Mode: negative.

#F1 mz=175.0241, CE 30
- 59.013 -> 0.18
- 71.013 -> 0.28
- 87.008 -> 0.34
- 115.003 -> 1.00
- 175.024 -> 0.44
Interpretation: Level 2: Ascorbic acid | C6H8O6 | [M-H]- | O=C1OC(C(O)CO)C(O)=C1O Could also be OCC(O)c1oc(O)c(O)c1O. RT = 2.9 min.
Peak formulas, by exact mass: 59.013 C2H3O2-; 71.013 C3H3O2-; 87.008 C3H3O3- (C3H4O3 lost); 115.003 C4H3O4- (C2H4O2 lost); 175.024 precursor

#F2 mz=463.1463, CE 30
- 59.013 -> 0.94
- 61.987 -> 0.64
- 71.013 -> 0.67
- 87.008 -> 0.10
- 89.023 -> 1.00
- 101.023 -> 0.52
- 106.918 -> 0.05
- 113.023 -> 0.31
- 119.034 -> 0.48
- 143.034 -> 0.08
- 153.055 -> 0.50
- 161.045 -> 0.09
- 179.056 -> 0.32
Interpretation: Composition C19H27O13-; not identified further. RT = 2.0 min.
Peak formulas, by exact mass: 59.013 C2H3O2-; 71.013 C3H3O2-; 87.008 C3H3O3-; 89.023 C3H5O3-; 101.023 C4H5O3-; 113.023 C5H5O3-; 119.034 C4H7O4-; 143.034 C6H7O4-; 153.055 C8H9O3-; 161.045 C6H9O5-; 179.056 C6H11O6-

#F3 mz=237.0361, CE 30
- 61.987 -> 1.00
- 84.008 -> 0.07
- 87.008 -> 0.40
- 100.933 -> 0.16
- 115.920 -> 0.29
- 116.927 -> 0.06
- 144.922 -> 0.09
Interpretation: Composition C6H9N2O8-; not identified further. Class: Organooxygen compounds. RT = 2.3 min.
Peak formulas, by exact mass: 84.008 C3H2NO2-; 87.008 C3H3O3-

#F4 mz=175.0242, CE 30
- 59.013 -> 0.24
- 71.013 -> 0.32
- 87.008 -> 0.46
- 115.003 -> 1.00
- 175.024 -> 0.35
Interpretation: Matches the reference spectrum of Ascorbic acid. Formula C6H8O6, ion [M-H]-, structure O=C1OC(C(O)CO)C(O)=C1O. Could also be OCC(O)c1oc(O)c(O)c1O. RT = 2.5 min.
Peak formulas, by exact mass: 59.013 C2H3O2-; 71.013 C3H3O2-; 87.008 C3H3O3- (C3H4O3 lost); 115.003 C4H3O4- (C2H4O2 lost); 175.024 precursor

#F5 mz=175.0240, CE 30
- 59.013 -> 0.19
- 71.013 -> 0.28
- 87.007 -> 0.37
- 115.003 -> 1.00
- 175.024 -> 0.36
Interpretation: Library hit: Ascorbic acid; C6H8O6; [M-H]-; O=C1OC(C(O)CO)C(O)=C1O. Alternative with the same formula: OCC(O)c1oc(O)c(O)c1O. (Organoheterocyclic compounds > Dihydrofurans). RT = 2.0 min.
Peak formulas, by exact mass: 59.013 C2H3O2-; 71.013 C3H3O2-; 87.007 C3H3O3- (C3H4O3 lost); 115.003 C4H3O4- (C2H4O2 lost); 175.024 precursor

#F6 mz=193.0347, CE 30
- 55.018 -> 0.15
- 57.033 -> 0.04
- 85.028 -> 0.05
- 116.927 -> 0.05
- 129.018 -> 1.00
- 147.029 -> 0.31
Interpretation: Composition C6H9O7-; not identified further. RT = 2.0 min.
Peak formulas, by exact mass: 55.018 C3H3O-; 57.033 C3H5O-; 85.028 C4H5O2-; 129.018 C5H5O4- (CH2O2 + H2O lost); 147.029 C5H7O5- (CH2O2 lost)

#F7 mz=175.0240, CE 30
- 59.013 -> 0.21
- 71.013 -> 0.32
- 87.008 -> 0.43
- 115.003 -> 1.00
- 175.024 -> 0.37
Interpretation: [M-H]- of Ascorbic acid (C6H8O6); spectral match. O=C1OC(C(O)CO)C(O)=C1O Alternative with the same formula: OCC(O)c1oc(O)c(O)c1O. Class: Dihydrofurans. RT = 2.8 min.
Peak formulas, by exact mass: 59.013 C2H3O2-; 71.013 C3H3O2-; 87.008 C3H3O3- (C3H4O3 lost); 115.003 C4H3O4- (C2H4O2 lost); 175.024 precursor

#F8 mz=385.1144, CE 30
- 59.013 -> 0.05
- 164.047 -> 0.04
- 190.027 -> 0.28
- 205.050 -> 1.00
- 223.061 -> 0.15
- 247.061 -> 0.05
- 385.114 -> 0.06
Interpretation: C17H21O10-; most likely C17H22O10 as [M-H]-. No structure assigned. Class: Cinnamic acids and derivatives. RT = 2.9 min.
Structure candidates for C17H22O10 [M-H]-, most likely first: Sinapoylhexoside, COc1cc(C=CC(=O)OC2OC(CO)C(O)C(O)C2O)cc(OC)c1O: 0.22; COc1cc(C=CC(=O)OC2C(O)OC(CO)C(O)C2O)cc(OC)c1O (in silico): 0.12; COc1cc(C=CC(=O)OC2C(O)C(O)OC(CO)C2O)cc(OC)c1O: 0.04; COc1cc(C=CC(=O)OCC2OC(O)C(O)C(O)C2O)cc(OC)c1O: 0.03; other: 0.59
Peak formulas, by exact mass: 59.013 C2H3O2-; 190.027 C10H6O4-•; 205.050 C11H9O4-; 385.114 precursor

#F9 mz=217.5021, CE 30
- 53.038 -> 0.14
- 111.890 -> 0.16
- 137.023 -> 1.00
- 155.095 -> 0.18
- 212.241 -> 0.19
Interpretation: Unknown. RT = 2.6 min

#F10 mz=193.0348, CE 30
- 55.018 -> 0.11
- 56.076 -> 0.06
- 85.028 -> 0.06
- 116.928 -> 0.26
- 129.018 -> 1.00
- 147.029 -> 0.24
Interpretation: Composition C6H9O7-; not identified further. RT = 2.0 min.
Peak formulas, by exact mass: 55.018 C3H3O-; 85.028 C4H5O2-; 129.018 C5H5O4- (CH2O2 + H2O lost); 147.029 C5H7O5- (CH2O2 lost)

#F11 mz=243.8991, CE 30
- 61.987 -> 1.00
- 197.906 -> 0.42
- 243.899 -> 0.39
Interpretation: Unassigned. RT = 2.8 min

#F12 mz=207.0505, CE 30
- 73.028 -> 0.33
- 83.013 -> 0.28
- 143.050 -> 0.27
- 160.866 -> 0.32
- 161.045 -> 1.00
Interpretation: Composition C7H11O7-; not identified further. RT = 1.9 min.
Peak formulas, by exact mass: 73.028 C3H5O2-; 83.013 C4H3O2-; 161.045 C6H9O5- (CH2O2 lost)

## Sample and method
Sample origin: Arabidopsis thaliana
Acquired on: Thermo Q Exactive HF hybrid Orbitrap
Method: HILIC amide, negative mode
Material: plant tissue
Study: Arabidopsis Nit1 knockout metabolomics
